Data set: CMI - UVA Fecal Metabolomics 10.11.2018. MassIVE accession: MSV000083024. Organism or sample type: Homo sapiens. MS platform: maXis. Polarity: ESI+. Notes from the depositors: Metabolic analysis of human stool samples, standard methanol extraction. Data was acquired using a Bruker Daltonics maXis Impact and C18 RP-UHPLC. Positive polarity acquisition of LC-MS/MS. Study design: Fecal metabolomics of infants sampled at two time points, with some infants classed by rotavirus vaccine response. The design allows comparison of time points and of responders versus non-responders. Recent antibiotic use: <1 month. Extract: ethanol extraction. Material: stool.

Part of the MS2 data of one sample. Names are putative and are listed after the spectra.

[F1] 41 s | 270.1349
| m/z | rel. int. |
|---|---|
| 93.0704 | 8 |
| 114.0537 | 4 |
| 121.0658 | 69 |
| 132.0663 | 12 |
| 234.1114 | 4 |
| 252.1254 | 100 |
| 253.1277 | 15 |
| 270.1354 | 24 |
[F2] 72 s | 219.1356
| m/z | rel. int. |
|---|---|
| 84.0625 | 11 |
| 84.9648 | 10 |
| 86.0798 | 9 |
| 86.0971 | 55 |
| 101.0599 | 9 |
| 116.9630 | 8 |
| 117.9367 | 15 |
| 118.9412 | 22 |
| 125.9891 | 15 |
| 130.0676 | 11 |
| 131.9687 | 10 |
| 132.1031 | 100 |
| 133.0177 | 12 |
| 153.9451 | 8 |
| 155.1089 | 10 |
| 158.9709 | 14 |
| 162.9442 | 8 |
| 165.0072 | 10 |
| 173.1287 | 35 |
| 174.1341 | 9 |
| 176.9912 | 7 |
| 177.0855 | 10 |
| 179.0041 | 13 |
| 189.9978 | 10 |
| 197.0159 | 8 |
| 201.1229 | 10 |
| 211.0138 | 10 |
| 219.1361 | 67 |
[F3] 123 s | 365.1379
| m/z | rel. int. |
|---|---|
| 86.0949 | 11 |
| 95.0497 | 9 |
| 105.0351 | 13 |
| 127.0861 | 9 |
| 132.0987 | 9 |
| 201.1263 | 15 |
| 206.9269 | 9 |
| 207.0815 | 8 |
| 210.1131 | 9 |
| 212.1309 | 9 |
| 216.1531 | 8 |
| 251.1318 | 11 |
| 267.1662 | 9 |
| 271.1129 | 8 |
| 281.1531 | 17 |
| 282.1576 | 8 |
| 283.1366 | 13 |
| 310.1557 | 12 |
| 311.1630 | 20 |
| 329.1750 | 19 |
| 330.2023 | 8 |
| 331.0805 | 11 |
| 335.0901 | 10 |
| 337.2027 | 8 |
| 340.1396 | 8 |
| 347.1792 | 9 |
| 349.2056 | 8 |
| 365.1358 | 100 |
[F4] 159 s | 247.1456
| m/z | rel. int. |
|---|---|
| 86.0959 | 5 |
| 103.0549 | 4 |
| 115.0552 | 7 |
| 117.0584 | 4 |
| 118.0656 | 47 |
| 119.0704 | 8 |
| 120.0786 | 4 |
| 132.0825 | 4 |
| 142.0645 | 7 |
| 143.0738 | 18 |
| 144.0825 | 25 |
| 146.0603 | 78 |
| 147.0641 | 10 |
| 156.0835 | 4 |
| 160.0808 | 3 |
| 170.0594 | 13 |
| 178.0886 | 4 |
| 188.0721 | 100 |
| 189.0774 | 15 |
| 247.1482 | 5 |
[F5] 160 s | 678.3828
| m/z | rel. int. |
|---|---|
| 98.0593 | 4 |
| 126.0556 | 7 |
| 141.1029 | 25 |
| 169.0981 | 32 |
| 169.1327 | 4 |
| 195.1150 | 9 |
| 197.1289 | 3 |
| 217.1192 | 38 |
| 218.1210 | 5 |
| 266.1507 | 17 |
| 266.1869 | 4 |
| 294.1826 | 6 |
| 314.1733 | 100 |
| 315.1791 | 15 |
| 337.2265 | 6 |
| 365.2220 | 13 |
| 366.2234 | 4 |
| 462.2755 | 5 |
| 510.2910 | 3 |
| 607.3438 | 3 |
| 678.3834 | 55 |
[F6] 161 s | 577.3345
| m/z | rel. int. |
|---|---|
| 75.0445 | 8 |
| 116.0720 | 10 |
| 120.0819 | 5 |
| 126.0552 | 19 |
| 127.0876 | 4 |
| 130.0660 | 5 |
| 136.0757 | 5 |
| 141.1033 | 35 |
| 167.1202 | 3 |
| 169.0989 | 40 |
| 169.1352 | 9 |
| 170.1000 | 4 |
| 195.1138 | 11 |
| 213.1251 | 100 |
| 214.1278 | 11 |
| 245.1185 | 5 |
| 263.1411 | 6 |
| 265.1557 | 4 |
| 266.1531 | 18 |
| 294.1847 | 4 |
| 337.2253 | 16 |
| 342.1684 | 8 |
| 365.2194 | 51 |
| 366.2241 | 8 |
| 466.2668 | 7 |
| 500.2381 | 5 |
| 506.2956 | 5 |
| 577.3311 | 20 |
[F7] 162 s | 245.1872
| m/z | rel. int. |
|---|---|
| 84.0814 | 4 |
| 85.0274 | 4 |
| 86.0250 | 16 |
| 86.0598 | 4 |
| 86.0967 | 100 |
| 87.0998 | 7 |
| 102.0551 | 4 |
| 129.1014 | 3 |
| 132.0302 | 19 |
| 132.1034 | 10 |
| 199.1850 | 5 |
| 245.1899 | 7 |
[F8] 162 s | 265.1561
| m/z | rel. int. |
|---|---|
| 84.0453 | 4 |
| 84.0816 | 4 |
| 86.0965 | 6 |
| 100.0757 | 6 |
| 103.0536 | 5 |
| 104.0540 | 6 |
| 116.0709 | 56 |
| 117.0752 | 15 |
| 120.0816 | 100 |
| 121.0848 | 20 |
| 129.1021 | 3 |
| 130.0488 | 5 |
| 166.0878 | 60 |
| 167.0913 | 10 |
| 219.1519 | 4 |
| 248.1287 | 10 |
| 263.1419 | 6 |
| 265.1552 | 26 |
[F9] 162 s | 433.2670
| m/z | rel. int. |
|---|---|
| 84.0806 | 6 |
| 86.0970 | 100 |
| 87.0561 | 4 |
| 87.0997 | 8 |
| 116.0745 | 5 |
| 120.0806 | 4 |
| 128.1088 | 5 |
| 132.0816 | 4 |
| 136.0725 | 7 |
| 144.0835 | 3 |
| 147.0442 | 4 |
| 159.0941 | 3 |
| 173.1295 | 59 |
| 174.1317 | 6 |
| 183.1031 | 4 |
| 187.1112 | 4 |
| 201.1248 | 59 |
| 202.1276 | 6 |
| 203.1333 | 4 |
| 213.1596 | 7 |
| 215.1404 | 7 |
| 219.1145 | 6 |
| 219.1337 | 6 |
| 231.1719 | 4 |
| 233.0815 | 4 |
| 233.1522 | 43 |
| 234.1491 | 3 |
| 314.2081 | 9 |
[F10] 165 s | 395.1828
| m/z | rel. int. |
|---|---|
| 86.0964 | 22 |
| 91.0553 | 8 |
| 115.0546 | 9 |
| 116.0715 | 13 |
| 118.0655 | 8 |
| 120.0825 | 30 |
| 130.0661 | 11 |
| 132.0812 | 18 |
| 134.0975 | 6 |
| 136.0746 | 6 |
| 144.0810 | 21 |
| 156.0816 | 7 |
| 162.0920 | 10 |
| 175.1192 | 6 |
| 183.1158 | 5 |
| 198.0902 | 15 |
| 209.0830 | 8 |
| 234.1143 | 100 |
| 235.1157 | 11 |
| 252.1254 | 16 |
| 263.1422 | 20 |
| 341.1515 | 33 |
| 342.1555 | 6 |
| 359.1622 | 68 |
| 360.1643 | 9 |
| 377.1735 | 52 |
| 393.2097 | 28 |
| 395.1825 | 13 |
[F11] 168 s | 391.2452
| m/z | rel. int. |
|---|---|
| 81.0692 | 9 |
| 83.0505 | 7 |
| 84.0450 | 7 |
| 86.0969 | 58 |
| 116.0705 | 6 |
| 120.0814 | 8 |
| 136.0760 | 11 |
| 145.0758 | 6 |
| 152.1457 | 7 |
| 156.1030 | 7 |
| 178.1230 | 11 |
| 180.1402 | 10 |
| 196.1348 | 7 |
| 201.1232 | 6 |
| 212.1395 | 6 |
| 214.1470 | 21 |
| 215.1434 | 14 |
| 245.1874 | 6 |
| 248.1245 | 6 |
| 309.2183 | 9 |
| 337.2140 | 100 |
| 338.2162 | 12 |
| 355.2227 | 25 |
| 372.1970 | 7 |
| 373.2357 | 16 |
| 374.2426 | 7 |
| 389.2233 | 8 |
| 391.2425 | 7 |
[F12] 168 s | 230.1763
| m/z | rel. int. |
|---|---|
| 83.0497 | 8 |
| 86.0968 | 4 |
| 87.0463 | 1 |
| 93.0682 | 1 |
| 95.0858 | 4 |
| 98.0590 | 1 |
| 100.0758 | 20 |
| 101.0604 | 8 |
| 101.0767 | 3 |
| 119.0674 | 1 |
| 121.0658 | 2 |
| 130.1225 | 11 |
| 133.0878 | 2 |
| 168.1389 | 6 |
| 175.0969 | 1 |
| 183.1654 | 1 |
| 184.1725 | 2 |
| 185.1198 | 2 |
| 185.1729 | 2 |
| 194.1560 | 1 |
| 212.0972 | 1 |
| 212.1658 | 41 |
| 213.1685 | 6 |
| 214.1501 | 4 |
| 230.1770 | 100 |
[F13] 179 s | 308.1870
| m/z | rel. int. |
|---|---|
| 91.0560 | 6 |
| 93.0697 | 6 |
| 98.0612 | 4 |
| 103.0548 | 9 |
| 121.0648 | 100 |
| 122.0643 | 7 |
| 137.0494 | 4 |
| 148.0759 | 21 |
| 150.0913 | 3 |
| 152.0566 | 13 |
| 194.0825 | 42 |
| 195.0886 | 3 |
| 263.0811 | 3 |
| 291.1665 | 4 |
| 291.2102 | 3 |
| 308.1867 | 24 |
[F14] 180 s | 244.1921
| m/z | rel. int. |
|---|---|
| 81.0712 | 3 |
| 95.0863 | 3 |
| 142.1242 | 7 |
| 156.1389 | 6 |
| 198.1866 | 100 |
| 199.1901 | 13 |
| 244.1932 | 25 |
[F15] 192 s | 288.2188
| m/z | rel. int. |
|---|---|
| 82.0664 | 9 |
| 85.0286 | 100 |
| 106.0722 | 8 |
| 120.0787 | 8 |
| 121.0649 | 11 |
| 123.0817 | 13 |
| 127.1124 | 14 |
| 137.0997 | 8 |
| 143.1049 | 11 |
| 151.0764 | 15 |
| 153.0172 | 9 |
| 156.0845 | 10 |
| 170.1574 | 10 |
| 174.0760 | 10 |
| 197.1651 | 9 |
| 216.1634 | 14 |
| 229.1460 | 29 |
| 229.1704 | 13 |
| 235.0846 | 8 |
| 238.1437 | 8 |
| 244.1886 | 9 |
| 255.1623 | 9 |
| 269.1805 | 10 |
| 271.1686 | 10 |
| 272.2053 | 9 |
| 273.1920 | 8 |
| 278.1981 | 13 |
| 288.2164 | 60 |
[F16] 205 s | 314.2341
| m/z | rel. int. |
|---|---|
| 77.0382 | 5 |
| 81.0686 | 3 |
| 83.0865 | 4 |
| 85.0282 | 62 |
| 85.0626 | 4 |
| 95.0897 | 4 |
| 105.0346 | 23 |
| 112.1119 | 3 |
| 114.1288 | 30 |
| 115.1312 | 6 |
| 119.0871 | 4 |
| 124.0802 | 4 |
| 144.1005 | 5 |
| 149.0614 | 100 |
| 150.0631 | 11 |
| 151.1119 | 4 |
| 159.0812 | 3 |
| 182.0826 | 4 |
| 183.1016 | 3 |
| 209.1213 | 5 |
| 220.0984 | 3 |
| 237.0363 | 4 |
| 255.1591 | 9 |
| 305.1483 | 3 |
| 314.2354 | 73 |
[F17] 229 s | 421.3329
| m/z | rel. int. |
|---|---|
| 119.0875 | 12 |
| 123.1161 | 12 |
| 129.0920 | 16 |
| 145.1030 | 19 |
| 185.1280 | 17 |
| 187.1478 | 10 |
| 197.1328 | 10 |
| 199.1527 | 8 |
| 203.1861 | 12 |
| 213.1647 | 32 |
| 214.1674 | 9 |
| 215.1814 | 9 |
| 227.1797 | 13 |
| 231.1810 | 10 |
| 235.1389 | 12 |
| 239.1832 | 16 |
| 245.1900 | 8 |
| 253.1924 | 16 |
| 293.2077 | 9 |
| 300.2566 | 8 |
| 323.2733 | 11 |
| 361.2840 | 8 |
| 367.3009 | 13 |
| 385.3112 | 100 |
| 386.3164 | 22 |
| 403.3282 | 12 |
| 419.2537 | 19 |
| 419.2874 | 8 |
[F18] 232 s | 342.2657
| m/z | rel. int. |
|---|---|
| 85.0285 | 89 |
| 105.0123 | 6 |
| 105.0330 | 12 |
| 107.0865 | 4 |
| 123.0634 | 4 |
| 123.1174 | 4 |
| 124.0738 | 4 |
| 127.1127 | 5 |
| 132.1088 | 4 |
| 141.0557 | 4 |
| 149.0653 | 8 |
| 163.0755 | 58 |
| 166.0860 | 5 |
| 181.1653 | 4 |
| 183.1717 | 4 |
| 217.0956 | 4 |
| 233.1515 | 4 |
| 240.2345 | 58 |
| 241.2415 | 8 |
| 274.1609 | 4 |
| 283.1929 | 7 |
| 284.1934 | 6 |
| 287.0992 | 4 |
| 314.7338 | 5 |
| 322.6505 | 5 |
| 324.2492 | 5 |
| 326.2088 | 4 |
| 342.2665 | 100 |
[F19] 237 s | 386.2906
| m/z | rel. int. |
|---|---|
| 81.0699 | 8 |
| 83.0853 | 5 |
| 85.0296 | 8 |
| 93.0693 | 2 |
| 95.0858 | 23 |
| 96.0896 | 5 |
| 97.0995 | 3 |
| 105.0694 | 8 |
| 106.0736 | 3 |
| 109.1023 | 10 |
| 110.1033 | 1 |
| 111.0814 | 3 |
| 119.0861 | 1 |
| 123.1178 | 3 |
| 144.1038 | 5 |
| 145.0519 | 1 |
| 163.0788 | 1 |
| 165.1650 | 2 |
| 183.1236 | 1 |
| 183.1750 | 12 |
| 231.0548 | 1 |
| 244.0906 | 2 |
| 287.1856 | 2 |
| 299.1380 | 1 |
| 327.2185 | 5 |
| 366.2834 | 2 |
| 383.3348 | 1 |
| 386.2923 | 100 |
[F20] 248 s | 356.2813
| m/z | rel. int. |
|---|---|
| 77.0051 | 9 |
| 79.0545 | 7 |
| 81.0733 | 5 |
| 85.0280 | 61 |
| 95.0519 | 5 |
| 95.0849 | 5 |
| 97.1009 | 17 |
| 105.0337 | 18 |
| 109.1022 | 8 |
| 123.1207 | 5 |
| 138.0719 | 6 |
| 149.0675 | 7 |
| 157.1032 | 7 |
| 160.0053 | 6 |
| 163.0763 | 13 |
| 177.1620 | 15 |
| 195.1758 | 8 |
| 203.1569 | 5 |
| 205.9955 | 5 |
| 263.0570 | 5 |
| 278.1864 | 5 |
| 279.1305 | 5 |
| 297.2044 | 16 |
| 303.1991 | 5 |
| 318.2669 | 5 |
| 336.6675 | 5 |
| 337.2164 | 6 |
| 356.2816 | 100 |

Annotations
F1 (270.1349): Ion C13H20NO5+, likely [M+H]+ of C13H19NO5; structure open. Confidence 0.96.
Peak assignments: 270.1354: precursor | 252.1254: C13H18NO4+ (H2O lost) | 132.0663: C5H10NO3+ | 121.0658: C8H9O+ | 93.0704: C7H9+
F2 (219.1356): Ion C9H19N2O4+, likely [M+H]+ of C9H18N2O4; structure open. Class: Carboxylic acids and derivatives. Confidence 0.96.
Peak assignments: 219.1361: precursor | 173.1287: C8H17N2O2+ (CH2O2 lost) | 132.1031: C6H14NO2+ (C3H5NO2 lost) | 101.0599: C5H9O2+ | 86.0971: C5H12N+
Chance of each structure for C9H18N2O4 [M+H]+: Serylleucine, CC(C)CC(NC(=O)C(N)CO)C(=O)O 0.43 | Ser-Ile, CCC(C)C(NC(=O)C(N)CO)C(=O)O 0.13 | CC(C)CC(NC(=O)C(O)CN)C(=O)O 0.04 | other 0.40
F3 (365.1379): Unassigned.
F4 (247.1456): Ion formula C14H19N2O2+; adduct and structure open. Class: Carboxylic acids and derivatives. Confidence 1.00.
Peak assignments: 247.1482: precursor | 188.0721: C11H10NO2+ (C3H9N lost) | 146.0603: C9H8NO+ | 143.0738: C10H9N+• | 118.0656: C8H8N+ | 115.0552: C9H7+ | 86.0959: C5H12N+
F5 (678.3828): Ion C32H52N7O9+, likely [M+H]+ of C32H51N7O9; structure open. Class: Polypeptides.
Peak assignments: 678.3834: precursor | 462.2755: C23H36N5O5+ | 294.1826: C15H24N3O3+ | 266.1507: C13H20N3O3+ | 217.1192: C9H17N2O4+ | 169.0981: C8H13N2O2+ | 141.1029: C7H13N2O+ | 126.0556: C6H8NO2+
Chance of each structure for C32H51N7O9 [M+H]+: CC(N)C(=O)N1CCCC1C(=O)N1CCCC1C(=O)NC(C(=O)N1CCCC1C(=O)N1CCCC1C(=O)NC(C(=O)O)C(C)O)C(C)C (in silico) 0.20 | other 0.80
F6 (577.3345): Ion C28H45N6O7+, likely [M+H]+ of C28H44N6O7; structure open. Class: Polypeptides. Confidence 0.94.
Peak assignments: 577.3311: precursor | 466.2668: C22H36N5O6+ | 365.2194: C18H29N4O4+ | 342.1684: C15H24N3O6+ | 263.1411: C14H19N2O3+ | 245.1185: C15H17O3+ | 213.1251: C10H17N2O3+ | 195.1138: C10H15N2O2+ | 169.1352: C9H17N2O+ | 169.0989: C8H13N2O2+ | 141.1033: C7H13N2O+ | 136.0757: C8H10NO+ | 130.0660: C9H8N+ | 126.0552: C6H8NO2+ | 120.0819: C8H10N+ | 116.0720: C5H10NO2+ | 75.0445: C3H7O2+
Chance of each structure for C28H44N6O7 [M+H]+: CC(N)C(=O)N1CCCC1C(=O)N1CCCC1C(=O)NC(C(=O)N1CCCC1C(=O)N1CCCC1C(=O)O)C(C)C (in silico) 0.19 | other 0.81
F7 (245.1872): Ion formula C12H25N2O3+; adduct and structure open. Class: Carboxylic acids and derivatives. Possibly formed in the source. Confidence 1.00.
Peak assignments: 245.1899: precursor | 132.1034: C6H14NO2+ | 102.0551: C4H8NO2+ | 86.0967: C5H12N+ | 86.0598: C4H8NO+ | 86.0250: C3H4NO2+ | 84.0814: C5H10N+
F8 (265.1561): Ion C14H21N2O3+, likely [M+H]+ of C14H20N2O3; structure open. Class: Carboxylic acids and derivatives.
Peak assignments: 265.1552: precursor | 248.1287: C14H18NO3+ (NH3 lost) | 166.0878: C9H12NO2+ (C5H9NO lost) | 120.0816: C8H10N+ | 116.0709: C5H10NO2+ | 100.0757: C5H10NO+ | 86.0965: C5H12N+
Chance of each structure for C14H20N2O3 [M+H]+: Valylphenylalanine, CC(C)C(N)C(=O)NC(Cc1ccccc1)C(=O)O 0.30 | other 0.70
F9 (433.2670): Ion C19H37N4O7+, likely [M+H]+ of C19H36N4O7; structure open. Confidence 0.94.
Peak assignments: 314.2081: C15H28N3O4+ | 233.1522: C13H19N3O+• | 233.0815: C13H13O4+ | 219.1337: C9H19N2O4+ | 219.1145: C12H15N2O2+ | 215.1404: C10H19N2O3+ | 213.1596: C11H21N2O2+ | 201.1248: C9H17N2O3+ | 173.1295: C8H17N2O2+ | 147.0442: C9H7O2+ | 136.0725: C3H10N3O3+ | 120.0806: C8H10N+ | 87.0561: C3H7N2O+ | 86.0970: C5H12N+ | 84.0806: C5H10N+
Chance of each structure for C19H36N4O7 [M+H]+: CC(C)CC(NC(=O)C(NC(=O)C(N)C(C)O)C(C)C)C(=O)NC(C(=O)O)C(C)O (in silico) 0.08 | CCC(C)C(NC(=O)C(NC(=O)C(N)C(C)O)C(C)C)C(=O)NC(C(=O)O)C(C)O (in silico) 0.03 | other 0.89
F10 (395.1828): Ion C19H27N2O7+, likely [M+H]+ of C19H26N2O7; structure open. Class: Carboxylic acids and derivatives. Confidence 0.91.
Peak assignments: 395.1825: precursor | 377.1735: C19H25N2O6+ (H2O lost) | 359.1622: C19H23N2O5+ (2 H2O lost) | 341.1515: C19H21N2O4+ (3 H2O lost) | 252.1254: C13H18NO4+ | 234.1143: C13H16NO3+ | 209.0830: C11H13O4+ | 198.0902: C10H14O4+• | 162.0920: C10H12NO+ | 156.0816: C11H10N+ | 144.0810: C10H10N+ | 134.0975: C9H12N+ | 132.0812: C9H10N+ | 130.0661: C9H8N+ | 118.0655: C8H8N+ | 116.0715: C5H10NO2+ | 115.0546: C9H7+ | 91.0553: C7H7+ | 86.0964: C5H12N+
F11 (391.2452): Ion C18H35N2O7+, likely [M+H]+ of C18H34N2O7; structure open. Class: Carboxylic acids and derivatives.
Peak assignments: 391.2425: precursor | 373.2357: C18H33N2O6+ (H2O lost) | 355.2227: C18H31N2O5+ (2 H2O lost) | 337.2140: C18H29N2O4+ (3 H2O lost) | 309.2183: C17H29N2O3+ (CH6O4 lost) | 245.1874: C12H25N2O3+ | 215.1434: C15H19O+ | 214.1470: C14H18N2+• | 201.1232: C9H17N2O3+ | 196.1348: C11H18NO2+ | 180.1402: C11H18NO+ | 178.1230: C11H16NO+ | 156.1030: C8H14NO2+ | 145.0758: C9H9N2+ | 136.0760: C8H10NO+ | 120.0814: C8H10N+ | 116.0705: C5H10NO2+ | 86.0969: C5H12N+ | 84.0450: C4H6NO+ | 83.0505: C5H7O+
F12 (230.1763): Ion formula C12H24NO3+; adduct and structure open.
Peak assignments: 230.1770: precursor | 212.1658: C12H22NO2+ (H2O lost) | 168.1389: C10H18NO+ (C2H6O2 lost) | 130.1225: C7H16NO+ | 121.0658: C8H9O+ | 101.0604: C5H9O2+ | 100.0758: C5H10NO+ | 95.0858: C7H11+ | 86.0968: C5H12N+ | 83.0497: C5H7O+
F13 (308.1870): Ion C17H26NO4+, likely [M+H]+ of C17H25NO4; structure open. Class: Carboxylic acids and derivatives.
Peak assignments: 308.1867: precursor | 194.0825: C10H12NO3+ | 148.0759: C9H10NO+ | 121.0648: C8H9O+ | 103.0548: C8H7+ | 98.0612: C5H8NO+ | 93.0697: C7H9+
Chance of each structure for C17H25NO4 [M+H]+: CCCCCC(=O)CC(NCCc1ccc(O)cc1)C(=O)O (in silico) 0.17 | other 0.83
F14 (244.1921): Ion C13H26NO3+, likely [M+H]+ of C13H25NO3; structure open. Class: Carboxylic acids and derivatives.
Peak assignments: 244.1932: precursor | 198.1866: C12H24NO+ (CH2O2 lost) | 156.1389: C9H18NO+ (C4H8O2 lost) | 142.1242: C8H16NO+
F15 (288.2188): Ion formula C15H30NO4+; adduct and structure open. Class: Fatty Acyls.
Peak assignments: 288.2164: precursor | 174.0760: C7H12NO4+ | 151.0764: C9H11O2+ | 127.1124: C8H15O+ | 123.0817: C8H11O+ | 121.0649: C8H9O+ | 85.0286: C4H5O2+ | 82.0664: C5H8N+
F16 (314.2341): Ion formula C17H32NO4+; adduct and structure open.
Peak assignments: 314.2354: precursor | 255.1591: C14H23O4+ (C3H9N lost) | 149.0614: C9H9O2+ | 114.1288: C7H16N+ | 105.0346: C7H5O+ | 85.0282: C4H5O2+ | 83.0865: C6H11+ | 77.0382: C6H5+
F17 (421.3329): Ion formula C26H45O4+; adduct and structure open. Class: Steroids and steroid derivatives.
Peak assignments: 385.3112: C26H41O2+ (2 H2O lost) | 367.3009: C26H39O+ (3 H2O lost) | 323.2733: C24H35+ (C2H10O4 lost) | 245.1900: C17H25O+ | 227.1797: C17H23+ | 215.1814: C16H23+ | 213.1647: C16H21+ | 197.1328: C15H17+ | 129.0920: C7H13O2+
Chance of each structure: Obeticholic acid, CCC1C(O)C2C3CCC(C(C)CCC(=O)O)C3(C)CCC2C2(C)CCC(O)CC12 as [M+H]+ 0.23 | CCOC(=O)CCC(C)C1CCC2C3C(O)CC4CC(O)CCC4(C)C3CCC12C as [M+H]+ 0.07 | COC(=O)CCC(C)C1CCC2C3C(O)CC4CC(C)CCC4(C)C3CC(O)C12C as [M+H]+ 0.04 | CC(O)C(O)CCC(C)C1CCC2C3C(O)CC4CC(O)CCC4(C)C3CC(O)C12C as [M+H-H2O]+ 0.04 | other 0.62
F18 (342.2657): Ion formula C19H36NO4+; adduct and structure open. Class: Fatty Acyls. Confidence 0.99.
Peak assignments: 342.2665: precursor | 283.1929: C16H27O4+ (C3H9N lost) | 240.2345: C15H30NO+ | 163.0755: C10H11O2+ | 141.0557: C7H9O3+ | 127.1127: C8H15O+ | 123.1174: C9H15+ | 107.0865: C8H11+ | 105.0330: C7H5O+ | 85.0285: C4H5O2+
F19 (386.2906): Ion formula C21H40NO5+; adduct and structure open. Confidence 0.95.
Peak assignments: 386.2923: precursor | 327.2185: C18H31O5+ (C3H9N lost) | 287.1856: C15H27O5+ (C6H13N lost) | 183.1750: C12H23O+ | 165.1650: C12H21+ | 123.1178: C9H15+ | 119.0861: C9H11+ | 111.0814: C7H11O+ | 109.1023: C8H13+ | 105.0694: C8H9+ | 95.0858: C7H11+ | 93.0693: C7H9+ | 85.0296: C4H5O2+ | 83.0853: C6H11+ | 81.0699: C6H9+
F20 (356.2813): Ion formula C20H38NO4+; adduct and structure open. Confidence 0.95.
Peak assignments: 356.2816: precursor | 318.2669: C17H36NO4+ (C3H2 lost) | 195.1758: C13H23O+ | 163.0763: C10H11O2+ | 109.1022: C8H13+ | 105.0337: C7H5O+ | 97.1009: C7H13+ | 85.0280: C4H5O2+ | 79.0545: C6H7+
